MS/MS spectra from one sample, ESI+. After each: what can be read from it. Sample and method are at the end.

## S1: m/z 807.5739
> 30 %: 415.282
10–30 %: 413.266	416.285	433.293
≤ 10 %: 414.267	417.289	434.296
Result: The ion is C48H80NaO8+. Class: Steroids and steroid derivatives. Retention time: 6.0 min.

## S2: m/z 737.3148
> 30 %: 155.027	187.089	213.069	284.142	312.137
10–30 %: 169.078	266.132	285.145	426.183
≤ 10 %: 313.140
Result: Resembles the [M+H]+ spectrum of Ritonavir (CC(C)c1nc(CN(C)C(=O)NC(C(=O)NC(Cc2ccccc2)CC(O)C(Cc2ccccc2)NC(=O)OCc2cncs2)C(C)C)cs1, m/z 721.3200); the precursor differs by +O. (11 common, 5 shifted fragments) That gives C37H48N6O6S2 ([M+H]+). Likely change: an extra oxygen (hydroxylated or oxidized form). The formula is firmer than the structure. Retention time: 5.3 min.

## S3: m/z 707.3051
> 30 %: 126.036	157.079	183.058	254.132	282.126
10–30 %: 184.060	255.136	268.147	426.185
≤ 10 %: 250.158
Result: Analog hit: Ritonavir | CC(C)c1nc(CN(C)C(=O)NC(C(=O)NC(Cc2ccccc2)CC(O)C(Cc2ccccc2)NC(=O)OCc2cncs2)C(C)C)cs1 | [M+H]+ | delta -14.0157 | -CH2. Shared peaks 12, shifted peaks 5. Likely C36H46N6O5S2, observed as [M+H]+. Reads as one CH2 fewer (demethylated form or lower homolog). The link is tentative. Retention time: 5.8 min.

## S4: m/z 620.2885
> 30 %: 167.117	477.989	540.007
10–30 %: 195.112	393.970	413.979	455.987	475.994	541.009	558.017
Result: Unassigned. Retention time: 5.5 min.

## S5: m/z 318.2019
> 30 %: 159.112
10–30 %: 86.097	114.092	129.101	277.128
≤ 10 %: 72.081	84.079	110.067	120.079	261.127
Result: Likely formula C14H27N3O5 ([M+H]+, ion C14H28N3O5+). Class: Carboxylic acids and derivatives. Retention time: 2.3 min.
Candidates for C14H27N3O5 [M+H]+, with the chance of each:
Ser-Val-Leu, CC(C)CC(NC(=O)C(NC(=O)C(N)CO)C(C)C)C(=O)O, p=0.08
Ser-Val-Ile, CCC(C)C(NC(=O)C(NC(=O)C(N)CO)C(C)C)C(=O)O, p=0.05
Ser-Leu-Val, CC(C)CC(NC(=O)C(N)CO)C(=O)NC(C(=O)O)C(C)C, p=0.03
not listed, p=0.84

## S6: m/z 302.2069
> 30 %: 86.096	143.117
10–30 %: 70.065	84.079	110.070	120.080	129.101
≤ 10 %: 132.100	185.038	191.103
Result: Likely formula C14H27N3O4 ([M+H]+, ion C14H28N3O4+). Retention time: 3.1 min.

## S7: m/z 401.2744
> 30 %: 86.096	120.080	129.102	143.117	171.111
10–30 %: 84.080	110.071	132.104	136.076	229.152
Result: Likely formula C19H36N4O5 ([M+H]+, ion C19H37N4O5+). Retention time: 3.3 min.

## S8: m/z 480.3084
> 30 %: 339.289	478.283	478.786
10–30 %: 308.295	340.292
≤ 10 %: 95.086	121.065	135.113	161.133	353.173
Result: lysophosphatidylethanolamine; LPE 18:1; C23H46NO7P; [M+H]+. Double-bond position and branching are not determined. Retention time: 6.5 min.

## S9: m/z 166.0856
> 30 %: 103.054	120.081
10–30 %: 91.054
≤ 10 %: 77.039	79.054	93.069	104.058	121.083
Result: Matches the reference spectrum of Phenylalanine. Formula C9H11NO2, ion [M+H]+, structure NC(Cc1ccccc1)C(=O)O. Retention time: 0.5 min.

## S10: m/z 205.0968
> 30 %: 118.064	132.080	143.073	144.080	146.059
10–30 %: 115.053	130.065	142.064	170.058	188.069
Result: Level 2: Tryptophan | C11H12N2O2 | [M+H]+ | NC(Cc1c[nH]c2ccccc12)C(=O)O. Retention time: 1.0 min.

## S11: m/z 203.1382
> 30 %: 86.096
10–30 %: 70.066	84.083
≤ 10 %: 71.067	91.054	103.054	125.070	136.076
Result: Likely formula C9H18N2O3 ([M+H]+, ion C9H19N2O3+). Retention time: 0.4 min.
Candidates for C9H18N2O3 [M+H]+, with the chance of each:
Ala-Ile, CCC(C)C(NC(=O)C(C)N)C(=O)O, p=0.23
Ala-Leu, CC(C)CC(NC(=O)C(C)N)C(=O)O, p=0.04
not listed, p=0.73

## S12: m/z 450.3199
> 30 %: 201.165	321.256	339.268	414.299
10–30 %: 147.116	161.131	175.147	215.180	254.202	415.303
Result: [M+H]+ of C26H43NO5. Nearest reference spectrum Glycoursodeoxycholic acid, CC(CCC(=O)NCC(=O)O)C1CCC2C3C(O)CC4CC(O)CCC4(C)C3CCC12C; the fit is partial, so an isomer is as likely. Ambiguous: glycodeoxycholic acid (CC(CCC(=O)NCC(=O)O)C1CCC2C3CCC4CC(O)CCC4(C)C3CC(O)C12C) fits too. Retention time: 5.3 min.

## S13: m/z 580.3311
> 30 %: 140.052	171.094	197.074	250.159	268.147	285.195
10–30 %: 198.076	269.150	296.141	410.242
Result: Likely formula C32H45N5O3S ([M+H]+, ion C32H46N5O3S+). Class: Carboxylic acids and derivatives. Retention time: 5.1 min.
Candidates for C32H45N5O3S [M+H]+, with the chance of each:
CC(C)c1nc(CN(C)C(=O)NC(C(=O)NC(Cc2ccccc2)CC(O)C(N)Cc2ccccc2)C(C)C)cs1, p=0.60
not listed, p=0.40

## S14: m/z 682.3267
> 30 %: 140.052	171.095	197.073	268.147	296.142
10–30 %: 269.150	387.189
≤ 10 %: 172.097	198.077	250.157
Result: Likely formula C35H47N5O7S ([M+H]+, ion C35H48N5O7S+). Retention time: 5.7 min.
Candidates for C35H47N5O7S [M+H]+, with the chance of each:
CC(C)c1nc(CN(C)C(=O)NC(C(=O)NC(Cc2ccccc2)CC(O)C(Cc2ccccc2)NC(=O)OCC(=O)O)C(C)C)cs1 (in silico), p=0.19
CC(C)c1nc(CN(C)C(=O)NC(C(=O)NC(Cc2ccccc2)C(O)CC(Cc2ccccc2)NC(=O)OCC(=O)O)C(C)C)cs1 (in silico), p=0.04
not listed, p=0.77

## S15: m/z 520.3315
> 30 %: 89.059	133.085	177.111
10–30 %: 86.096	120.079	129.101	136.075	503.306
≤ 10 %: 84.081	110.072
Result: The ion is C22H50NO12+. Retention time: 3.2 min.

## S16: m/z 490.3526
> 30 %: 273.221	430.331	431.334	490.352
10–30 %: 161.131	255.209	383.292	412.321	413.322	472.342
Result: Likely formula C29H47NO5 ([M+H]+, ion C29H48NO5+). Class: Steroids and steroid derivatives. Retention time: 4.7 min.
Candidates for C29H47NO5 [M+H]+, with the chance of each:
CC(=O)OC1CC(CO)CNC12OC1CC3C4CCC5CC(O)CCC5(C)C4CCC3(C)C1C2C (in silico), p=0.15
CC(=O)OC1CCC2(C)C(CCC3C2CCC2(C)C3CC3OC4(NCC(CO)CC4O)C(C)C32)C1 (in silico), p=0.03
not listed, p=0.82

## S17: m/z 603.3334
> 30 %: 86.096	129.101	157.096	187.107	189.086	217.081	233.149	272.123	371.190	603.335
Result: Likely formula C26H46N6O10 ([M+H]+, ion C26H47N6O10+). Retention time: 3.1 min.

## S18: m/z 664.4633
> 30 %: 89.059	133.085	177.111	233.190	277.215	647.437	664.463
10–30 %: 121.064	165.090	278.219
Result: Likely formula C34H62O11 ([M+NH4]+, ion C34H66NO11+). Retention time: 6.7 min.
Candidates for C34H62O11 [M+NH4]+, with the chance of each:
Oxtoxynol-10, CC(C)(C)CC(C)(C)c1ccc(OCCOCCOCCOCCOCCOCCOCCOCCOCCOCCO)cc1, p=0.47
CCCCCCCCc1ccc(OCCOCCOCCOCCOCCOCCOCCOCCOCCOCCO)cc1, p=0.09
CCCCCC(C)(C)c1ccc(OCCOCCOCCOCCOCCOCCOCCOCCOCCOCCO)cc1, p=0.03
not listed, p=0.41

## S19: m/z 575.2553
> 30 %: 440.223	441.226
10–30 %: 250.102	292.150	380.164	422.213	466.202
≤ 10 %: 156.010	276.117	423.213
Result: C33H35FN2O6, [M+H]+: para-Hydroxyatorvastatin or an isomer (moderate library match). CC(C)c1c(C(=O)Nc2ccc(O)cc2)c(-c2ccccc2)c(-c2ccc(F)cc2)n1CCC(O)CC(O)CC(=O)O Alternative with the same formula: ortho-Hydroxyatorvastatin (CC(C)c1c(C(=O)Nc2ccccc2O)c(-c2ccccc2)c(-c2ccc(F)cc2)n1CCC(O)CC(O)CC(=O)O). Retention time: 5.0 min.

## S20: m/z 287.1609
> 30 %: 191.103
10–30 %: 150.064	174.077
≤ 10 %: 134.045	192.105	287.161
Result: Neutral formula C14H18N6O ([M+H]+); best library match abacavir, SMILES Nc1nc(NC2CC2)c2ncn(C3C=CC(CO)C3)c2n1. Retention time: 2.5 min.

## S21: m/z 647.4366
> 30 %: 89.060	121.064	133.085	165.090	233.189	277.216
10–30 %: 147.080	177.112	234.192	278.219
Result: Likely formula C34H62O11 ([M+H]+, ion C34H63O11+). Retention time: 6.6 min.
Candidates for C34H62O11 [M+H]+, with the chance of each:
Oxtoxynol-10, CC(C)(C)CC(C)(C)c1ccc(OCCOCCOCCOCCOCCOCCOCCOCCOCCOCCO)cc1, p=0.45
CCCCCCCCc1ccc(OCCOCCOCCOCCOCCOCCOCCOCCOCCOCCO)cc1, p=0.10
CC(C)(C)CC(C)(C)c1ccccc1OCCOCCOCCOCCOCCOCCOCCOCCOCCOCCO, p=0.04
not listed, p=0.41

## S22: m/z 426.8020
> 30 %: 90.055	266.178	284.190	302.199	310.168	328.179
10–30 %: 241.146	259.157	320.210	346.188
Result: Not annotated. Retention time: 6.3 min.

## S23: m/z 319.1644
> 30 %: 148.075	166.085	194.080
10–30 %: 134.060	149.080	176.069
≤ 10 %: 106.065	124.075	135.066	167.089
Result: Likely formula C17H22N2O4 ([M+H]+, ion C17H23N2O4+). Retention time: 3.8 min.

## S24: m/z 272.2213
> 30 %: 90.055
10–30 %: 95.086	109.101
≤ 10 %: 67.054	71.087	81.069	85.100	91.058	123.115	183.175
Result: The ion is C15H30NO3+. Retention time: 6.2 min.

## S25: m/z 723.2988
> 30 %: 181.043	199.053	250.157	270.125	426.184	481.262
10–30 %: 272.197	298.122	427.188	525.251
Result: Likely formula C36H46N6O6S2 ([M+H]+, ion C36H47N6O6S2+). Retention time: 5.1 min.
Candidates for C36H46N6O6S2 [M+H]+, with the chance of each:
CC(C)c1nc(CN(O)C(=O)NC(C(=O)NC(Cc2ccccc2)CC(O)C(Cc2ccccc2)NC(=O)OCc2cncs2)C(C)C)cs1, p=0.22
CC(C)C(NC(=O)NCc1csc(C(C)(C)O)n1)C(=O)NC(Cc1ccccc1)CC(O)C(Cc1ccccc1)NC(=O)OCc1cncs1 (in silico), p=0.14
not listed, p=0.64

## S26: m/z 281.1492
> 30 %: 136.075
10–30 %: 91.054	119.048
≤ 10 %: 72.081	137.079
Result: Tentative: Tyrosyl-Valine (C14H20N2O4, [M+H]+), CC(C)C(NC(=O)C(N)Cc1ccc(O)cc1)C(=O)O, or a close isomer. Retention time: 0.7 min.

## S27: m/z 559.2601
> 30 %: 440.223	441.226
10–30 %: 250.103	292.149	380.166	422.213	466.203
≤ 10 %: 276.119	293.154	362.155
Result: Likely formula C33H35FN2O5 ([M+H]+, ion C33H36FN2O5+). Retention time: 5.8 min.

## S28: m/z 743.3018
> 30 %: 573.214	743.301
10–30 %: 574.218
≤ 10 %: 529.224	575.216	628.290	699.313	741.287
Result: C37H48N6O5S2, seen as [M+Na]+. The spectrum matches Ritonavir, CC(C)c1nc(CN(C)C(=O)NC(C(=O)NC(Cc2ccccc2)CC(O)C(Cc2ccccc2)NC(=O)OCc2cncs2)C(C)C)cs1 (MSI level 2). Retention time: 6.1 min.

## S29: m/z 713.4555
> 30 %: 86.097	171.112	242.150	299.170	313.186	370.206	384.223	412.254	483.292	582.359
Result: Likely formula C33H60N8O9 ([M+H]+, ion C33H61N8O9+). Class: Carboxylic acids and derivatives. Retention time: 3.7 min.

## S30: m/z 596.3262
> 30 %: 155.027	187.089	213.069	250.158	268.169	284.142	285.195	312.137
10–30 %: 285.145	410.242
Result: Likely formula C32H45N5O4S ([M+H]+, ion C32H46N5O4S+). Retention time: 4.4 min.
Candidates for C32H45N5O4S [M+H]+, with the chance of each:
CC(C)C(NC(=O)N(C)Cc1csc(C(C)(C)O)n1)C(=O)NC(Cc1ccccc1)CC(O)C(N)Cc1ccccc1, p=0.55
CC(C)C1=NC(CN(C)C(=O)NC(C(=O)NC(Cc2ccccc2)CC(O)C(N)Cc2ccccc2)C(C)C)=CS1=O, p=0.04
CC(C)c1scc(CN(C)C(=O)NC(C(=O)NC(Cc2ccccc2)CC(O)C(N)Cc2ccccc2)C(C)C)[n+]1[O-], p=0.03
not listed, p=0.38

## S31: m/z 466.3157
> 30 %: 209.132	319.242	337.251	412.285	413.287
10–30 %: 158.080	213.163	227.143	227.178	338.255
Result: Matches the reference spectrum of glycocholic acid. Formula C26H43NO6, ion [M+H]+, structure CC(CCC(=O)NCC(=O)O)C1CCC2C3C(O)CC4CC(O)CCC4(C)C3CC(O)C12C. Retention time: 4.8 min.

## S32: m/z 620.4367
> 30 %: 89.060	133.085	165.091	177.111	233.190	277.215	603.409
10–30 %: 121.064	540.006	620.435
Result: Likely formula C32H58O10 ([M+NH4]+, ion C32H62NO10+). Retention time: 6.7 min.
Candidates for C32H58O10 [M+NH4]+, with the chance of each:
Igepal CA, CC(C)(C)CC(C)(C)c1ccc(OCCOCCOCCOCCOCCOCCOCCOCCOCCO)cc1, p=0.44
CCCCCCCCc1ccc(OCCOCCOCCOCCOCCOCCOCCOCCOCCO)cc1, p=0.14
not listed, p=0.42

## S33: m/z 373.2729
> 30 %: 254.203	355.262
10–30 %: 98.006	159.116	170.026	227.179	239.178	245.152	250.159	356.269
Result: The ion is C24H37O3+. Retention time: 5.2 min.

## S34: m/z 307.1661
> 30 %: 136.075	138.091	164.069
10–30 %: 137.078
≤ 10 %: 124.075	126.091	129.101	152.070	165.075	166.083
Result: The ion is C16H23N2O4+. Retention time: 3.4 min.

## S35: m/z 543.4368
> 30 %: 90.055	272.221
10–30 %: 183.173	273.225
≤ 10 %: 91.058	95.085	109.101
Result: The ion is C30H59N2O6+. Retention time: 6.3 min.

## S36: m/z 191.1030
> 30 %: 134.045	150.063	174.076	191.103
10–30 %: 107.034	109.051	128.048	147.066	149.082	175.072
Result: Likely formula C8H10N6 ([M+H]+, ion C8H11N6+). Retention time: 2.5 min.
Candidates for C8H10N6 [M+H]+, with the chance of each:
6-N-cyclopropyl-7H-purine-2,6-diamine, Nc1nc(NC2CC2)c2[nH]cnc2n1, p=0.47
not listed, p=0.53

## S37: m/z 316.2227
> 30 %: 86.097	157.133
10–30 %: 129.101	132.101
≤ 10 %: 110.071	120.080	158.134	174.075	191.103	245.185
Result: Likely formula C15H29N3O4 ([M+H]+, ion C15H30N3O4+). Retention time: 3.1 min.
Candidates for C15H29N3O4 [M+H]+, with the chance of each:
Ala-Ile-Ile, CCC(C)C(NC(=O)C(NC(=O)C(C)N)C(C)CC)C(=O)O, p=0.08
Ala-Ile-Leu, CCC(C)C(NC(=O)C(C)N)C(=O)NC(CC(C)C)C(=O)O, p=0.06
Ala-Leu-Ile, CCC(C)C(NC(=O)C(CC(C)C)NC(=O)C(C)N)C(=O)O, p=0.05
Ala-Leu-Leu, CC(C)CC(NC(=O)C(CC(C)C)NC(=O)C(C)N)C(=O)O, p=0.03
not listed, p=0.78

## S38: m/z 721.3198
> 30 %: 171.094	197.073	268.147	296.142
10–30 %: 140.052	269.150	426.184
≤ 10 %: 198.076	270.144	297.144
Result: Neutral formula C37H48N6O5S2 ([M+H]+); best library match Ritonavir, SMILES CC(C)c1nc(CN(C)C(=O)NC(C(=O)NC(Cc2ccccc2)CC(O)C(Cc2ccccc2)NC(=O)OCc2cncs2)C(C)C)cs1. Retention time: 6.1 min.

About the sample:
Organism: Homo sapiens
MS platform: maXis
Study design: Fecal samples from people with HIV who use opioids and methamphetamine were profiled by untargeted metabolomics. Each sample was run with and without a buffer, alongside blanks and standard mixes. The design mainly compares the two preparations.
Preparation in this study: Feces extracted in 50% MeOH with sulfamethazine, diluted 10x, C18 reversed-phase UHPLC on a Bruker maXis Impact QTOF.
Sample metadata: material: feces; clinical group: HIV infection with opioid and methamphetamine addiction; method: C18 RP-UHPLC, Bruker maXis Impact; treatment: with buffer; extract: 50% methanol
Project: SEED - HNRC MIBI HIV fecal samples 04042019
